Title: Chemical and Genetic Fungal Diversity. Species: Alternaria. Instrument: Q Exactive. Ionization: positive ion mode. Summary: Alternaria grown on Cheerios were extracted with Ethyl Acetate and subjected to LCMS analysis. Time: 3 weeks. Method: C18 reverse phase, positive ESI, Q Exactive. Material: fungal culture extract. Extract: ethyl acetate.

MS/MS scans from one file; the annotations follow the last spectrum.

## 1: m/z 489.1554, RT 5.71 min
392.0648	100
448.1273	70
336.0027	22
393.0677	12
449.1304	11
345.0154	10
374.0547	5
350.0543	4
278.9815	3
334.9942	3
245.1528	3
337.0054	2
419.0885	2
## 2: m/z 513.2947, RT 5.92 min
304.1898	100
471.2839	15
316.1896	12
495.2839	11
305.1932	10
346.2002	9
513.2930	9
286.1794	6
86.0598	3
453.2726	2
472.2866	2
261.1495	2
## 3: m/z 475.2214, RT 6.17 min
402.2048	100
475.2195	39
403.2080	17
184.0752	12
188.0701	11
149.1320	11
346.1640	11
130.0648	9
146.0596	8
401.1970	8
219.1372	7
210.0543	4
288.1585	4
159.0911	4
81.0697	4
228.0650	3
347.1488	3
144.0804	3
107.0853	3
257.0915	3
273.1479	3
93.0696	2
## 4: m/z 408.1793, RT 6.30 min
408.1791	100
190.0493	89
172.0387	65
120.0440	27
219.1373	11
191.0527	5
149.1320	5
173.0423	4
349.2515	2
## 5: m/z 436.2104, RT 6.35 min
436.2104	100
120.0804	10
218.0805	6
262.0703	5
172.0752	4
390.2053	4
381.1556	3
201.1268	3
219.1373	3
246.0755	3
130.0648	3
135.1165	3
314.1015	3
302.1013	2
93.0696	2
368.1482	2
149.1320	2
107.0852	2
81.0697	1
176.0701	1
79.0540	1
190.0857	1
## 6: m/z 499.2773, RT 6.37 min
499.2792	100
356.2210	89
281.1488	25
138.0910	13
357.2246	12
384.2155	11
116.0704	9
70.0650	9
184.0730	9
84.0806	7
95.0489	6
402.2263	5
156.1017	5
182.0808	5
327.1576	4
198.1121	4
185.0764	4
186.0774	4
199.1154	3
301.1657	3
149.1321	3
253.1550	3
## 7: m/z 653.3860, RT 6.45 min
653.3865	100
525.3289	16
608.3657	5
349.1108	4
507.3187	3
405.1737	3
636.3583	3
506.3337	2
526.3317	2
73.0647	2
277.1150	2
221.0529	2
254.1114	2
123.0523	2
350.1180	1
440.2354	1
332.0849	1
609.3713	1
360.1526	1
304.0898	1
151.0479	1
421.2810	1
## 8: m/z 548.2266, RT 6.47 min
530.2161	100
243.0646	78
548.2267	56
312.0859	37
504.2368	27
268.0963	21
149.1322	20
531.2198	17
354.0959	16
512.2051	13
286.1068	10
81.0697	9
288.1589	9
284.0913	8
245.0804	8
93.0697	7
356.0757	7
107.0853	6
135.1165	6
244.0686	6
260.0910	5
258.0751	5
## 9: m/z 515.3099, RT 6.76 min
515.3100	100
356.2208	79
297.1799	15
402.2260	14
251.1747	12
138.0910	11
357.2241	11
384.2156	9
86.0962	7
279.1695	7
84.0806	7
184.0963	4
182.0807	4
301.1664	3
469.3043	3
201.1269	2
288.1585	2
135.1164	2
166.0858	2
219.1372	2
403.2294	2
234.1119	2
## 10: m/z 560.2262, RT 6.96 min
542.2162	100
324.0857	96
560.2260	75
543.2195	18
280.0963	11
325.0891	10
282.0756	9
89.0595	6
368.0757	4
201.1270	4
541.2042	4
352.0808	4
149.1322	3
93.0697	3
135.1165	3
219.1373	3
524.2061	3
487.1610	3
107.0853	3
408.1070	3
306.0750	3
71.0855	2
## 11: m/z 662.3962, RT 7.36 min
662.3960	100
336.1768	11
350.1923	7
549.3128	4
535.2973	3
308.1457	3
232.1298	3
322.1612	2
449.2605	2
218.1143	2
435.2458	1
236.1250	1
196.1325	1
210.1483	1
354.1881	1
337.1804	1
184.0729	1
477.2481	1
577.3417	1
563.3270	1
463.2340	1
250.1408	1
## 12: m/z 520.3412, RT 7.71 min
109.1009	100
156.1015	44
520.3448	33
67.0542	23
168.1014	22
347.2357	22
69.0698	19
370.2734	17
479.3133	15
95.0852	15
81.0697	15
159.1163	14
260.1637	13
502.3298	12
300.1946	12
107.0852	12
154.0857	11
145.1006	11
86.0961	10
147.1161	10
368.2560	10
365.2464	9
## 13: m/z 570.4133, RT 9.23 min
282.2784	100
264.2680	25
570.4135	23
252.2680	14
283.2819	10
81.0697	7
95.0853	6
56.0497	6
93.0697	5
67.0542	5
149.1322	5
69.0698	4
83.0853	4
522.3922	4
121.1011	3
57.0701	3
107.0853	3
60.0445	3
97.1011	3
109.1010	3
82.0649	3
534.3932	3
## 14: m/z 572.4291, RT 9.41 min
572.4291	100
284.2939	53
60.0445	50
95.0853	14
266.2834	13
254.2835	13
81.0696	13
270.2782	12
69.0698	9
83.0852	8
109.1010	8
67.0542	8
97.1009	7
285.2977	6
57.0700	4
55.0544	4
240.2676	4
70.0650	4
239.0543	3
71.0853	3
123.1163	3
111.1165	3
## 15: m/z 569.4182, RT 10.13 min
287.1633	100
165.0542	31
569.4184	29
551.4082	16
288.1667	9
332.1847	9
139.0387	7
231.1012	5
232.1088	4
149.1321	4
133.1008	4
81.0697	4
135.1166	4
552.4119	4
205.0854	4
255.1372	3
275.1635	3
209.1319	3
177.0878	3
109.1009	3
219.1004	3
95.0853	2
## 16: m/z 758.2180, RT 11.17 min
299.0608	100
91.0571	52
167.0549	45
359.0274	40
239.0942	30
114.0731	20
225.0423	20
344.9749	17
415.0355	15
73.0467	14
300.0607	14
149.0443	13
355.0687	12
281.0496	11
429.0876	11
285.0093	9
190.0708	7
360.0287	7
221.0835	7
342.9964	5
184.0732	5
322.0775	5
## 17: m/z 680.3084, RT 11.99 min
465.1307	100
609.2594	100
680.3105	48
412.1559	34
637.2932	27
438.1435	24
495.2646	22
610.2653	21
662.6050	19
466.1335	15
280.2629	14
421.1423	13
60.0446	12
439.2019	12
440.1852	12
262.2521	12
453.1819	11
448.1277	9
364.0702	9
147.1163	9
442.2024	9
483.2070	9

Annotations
1 (489.1554): Unknown.
2 (513.2947): The ion is C29H41N2O6+.
Assigned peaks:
286.1794: C18H24NO2+
304.1898: C18H26NO3+
316.1896: C19H26NO3+
346.2002: C20H28NO4+
471.2839: C27H39N2O5+
495.2839: C29H39N2O5+
513.2930: C29H41N2O6+ (precursor)
3 (475.2214): C28H31N2O5+; most likely C28H30N2O5 as [M+H]+. No structure assigned.
Assigned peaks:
130.0648: C9H8N+
146.0596: C9H8NO+
149.1320: C11H17+
184.0752: C12H10NO+
188.0701: C11H10NO2+
210.0543: C13H8NO2+
219.1372: C14H19O2+
288.1585: C17H22NO3+
346.1640: C19H24NO5+
402.2048: C26H28NO3+
475.2195: C28H31N2O5+ (precursor)
4 (408.1793): Ion formula probably C24H26NO5+.
Assigned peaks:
120.0440: C7H6NO+
149.1320: C11H17+
172.0387: C10H6NO2+
190.0493: C10H8NO3+
219.1373: C14H19O2+
408.1791: C24H26NO5+ (precursor)
5 (436.2104): The ion is C26H30NO5+.
Assigned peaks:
79.0540: C6H7+
81.0697: C6H9+
93.0696: C7H9+
107.0852: C8H11+
120.0804: C8H10N+
130.0648: C9H8N+
135.1165: C10H15+
149.1320: C11H17+
172.0752: C11H10NO+
176.0701: C10H10NO2+
190.0857: C11H12NO2+
201.1268: C14H17O+
218.0805: C12H12NO3+
219.1373: C14H19O2+
246.0755: C13H12NO4+
262.0703: C13H12NO5+
302.1013: C16H16NO5+
314.1015: C17H16NO5+
368.1482: C21H22NO5+
381.1556: C22H23NO5+•
390.2053: C25H28NO3+
436.2104: C26H30NO5+ (precursor)
6 (499.2773): C28H39N2O6+; most likely C28H38N2O6 as [M+H]+. No structure assigned. Likely class: Carboxylic acids and derivatives.
Assigned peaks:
70.0650: C4H8N+
84.0806: C5H10N+
95.0489: C6H7O+
116.0704: C5H10NO2+
138.0910: C8H12NO+
156.1017: C8H14NO2+
182.0808: C9H12NO3+
198.1121: C10H16NO3+
281.1488: C14H21N2O4+
327.1576: C20H23O4+
356.2210: C22H30NO3+
384.2155: C23H30NO4+
402.2263: C23H32NO5+
499.2792: C28H39N2O6+ (precursor)
7 (653.3860): C34H54N4NaO7+; most likely C34H54N4O7 as [M+Na]+. No structure assigned.
Assigned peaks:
73.0647: C4H9O+
123.0523: C4H8N2NaO+
151.0479: C5H8N2NaO2+
221.0529: C8H10N2NaO4+
277.1150: C12H18N2NaO4+
304.0898: C12H15N3NaO5+
332.0849: C13H15N3NaO6+
349.1108: C13H18N4NaO6+
350.1180: C24H16NO2+
360.1526: C16H23N3NaO5+
405.1737: C17H26N4NaO6+
440.2354: C19H35N3NaO7+
506.3337: C29H45N3NaO3+
608.3657: C33H51N3NaO6+
636.3583: C34H51N3NaO7+
653.3865: C34H54N4NaO7+ (precursor)
8 (548.2266): Ion formula probably C31H34NO8+.
Assigned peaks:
81.0697: C6H9+
93.0697: C7H9+
107.0853: C8H11+
135.1165: C10H15+
149.1322: C11H17+
243.0646: C14H11O4+
245.0804: C14H13O4+
258.0751: C14H12NO4+
260.0910: C14H14NO4+
268.0963: C16H14NO3+
284.0913: C16H14NO4+
286.1068: C16H16NO4+
288.1589: C17H22NO3+
312.0859: C17H14NO5+
354.0959: C19H16NO6+
356.0757: C18H14NO7+
504.2368: C30H34NO6+
512.2051: C31H30NO6+
530.2161: C31H32NO7+
548.2267: C31H34NO8+ (precursor)
9 (515.3099): Ion formula probably C29H43N2O6+.
Assigned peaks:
84.0806: C5H10N+
86.0962: C5H12N+
138.0910: C8H12NO+
182.0807: C9H12NO3+
184.0963: C9H14NO3+
251.1747: C14H23N2O2+
279.1695: C15H23N2O3+
297.1799: C15H25N2O4+
356.2208: C22H30NO3+
384.2156: C23H30NO4+
402.2260: C23H32NO5+
469.3043: C28H41N2O4+
515.3100: C29H43N2O6+ (precursor)
10 (560.2262): Ion C32H34NO8+; neutral C32H33NO8, RDBE 17; structure open.
Assigned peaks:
280.0963: C17H14NO3+
282.0756: C16H12NO4+
324.0857: C18H14NO5+
368.0757: C19H14NO7+
542.2162: C32H32NO7+
560.2260: C32H34NO8+ (precursor)
11 (662.3962): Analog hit: a known compound | CCC(C)C1C(=O)OC(C(C)C)C(=O)N(C)C(C(C)C)C(=O)OC(C(C)C)C(=O)N(C)C(C(C)C)C(=O)OC(CC(C)C)C(=O)N1C | [M+Na]+ | delta -28.0313 | -C2H4. Formula C33H57N3O9, [M+Na]+. The formula is firmer than the structure.
Assigned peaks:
196.1325: C11H18NO2+
210.1483: C12H20NO2+
218.1143: C11H17NNaO2+
232.1298: C12H19NNaO2+
236.1250: C11H19NNaO3+
250.1408: C12H21NNaO3+
308.1457: C14H23NNaO5+
354.1881: C16H29NNaO6+
435.2458: C21H36N2NaO6+
449.2605: C22H38N2NaO6+
535.2973: C26H44N2NaO8+
549.3128: C27H46N2NaO8+
563.3270: C28H48N2NaO8+
662.3960: C33H57N3NaO9+ (precursor)
12 (520.3412): Precursor ion composition C33H46NO4+; no structure assigned.
Assigned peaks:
67.0542: C5H7+
69.0698: C5H9+
81.0697: C6H9+
86.0961: C5H12N+
95.0852: C7H11+
107.0852: C8H11+
109.1009: C8H13+
145.1006: C11H13+
147.1161: C11H15+
154.0857: C8H12NO2+
156.1015: C8H14NO2+
159.1163: C12H15+
168.1014: C9H14NO2+
260.1637: C16H22NO2+
300.1946: C19H26NO2+
347.2357: C25H31O+
365.2464: C25H33O2+
368.2560: C24H34NO2+
370.2734: C24H36NO2+
479.3133: C31H43O4+
502.3298: C33H44NO3+
520.3448: C33H46NO4+ (precursor)
13 (570.4133): The ion is C35H56NO5+.
Assigned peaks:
56.0497: C3H6N+
67.0542: C5H7+
69.0698: C5H9+
81.0697: C6H9+
93.0697: C7H9+
95.0853: C7H11+
149.1322: C11H17+
252.2680: C17H34N+
264.2680: C18H34N+
282.2784: C18H36NO+
570.4135: C35H56NO5+ (precursor)
14 (572.4291): Ion formula probably C35H58NO5+.
Assigned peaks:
55.0544: C4H7+
57.0700: C4H9+
60.0445: C2H6NO+
67.0542: C5H7+
69.0698: C5H9+
70.0650: C4H8N+
71.0853: C5H11+
81.0696: C6H9+
83.0852: C6H11+
95.0853: C7H11+
97.1009: C7H13+
109.1010: C8H13+
111.1165: C8H15+
123.1163: C9H15+
240.2676: C16H34N+
254.2835: C17H36N+
266.2834: C18H36N+
270.2782: C17H36NO+
284.2939: C18H38NO+
572.4291: C35H58NO5+ (precursor)
15 (569.4182): The ion is C36H57O5+.
Assigned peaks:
133.1008: C10H13+
139.0387: C7H7O3+
149.1321: C11H17+
165.0542: C9H9O3+
231.1012: C14H15O3+
287.1633: C18H23O3+
551.4082: C36H55O4+
569.4184: C36H57O5+ (precursor)
16 (758.2180): No confident match or formula.
17 (680.3084): Formula only (level 4): C36H38FN9O4, [M+H]+.
Assigned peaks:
60.0446: C2H6NO+
147.1163: C11H15+
465.1307: C25H17N6O4+
609.2594: C34H34FN6O4+
680.3105: C36H39FN9O4+ (precursor)
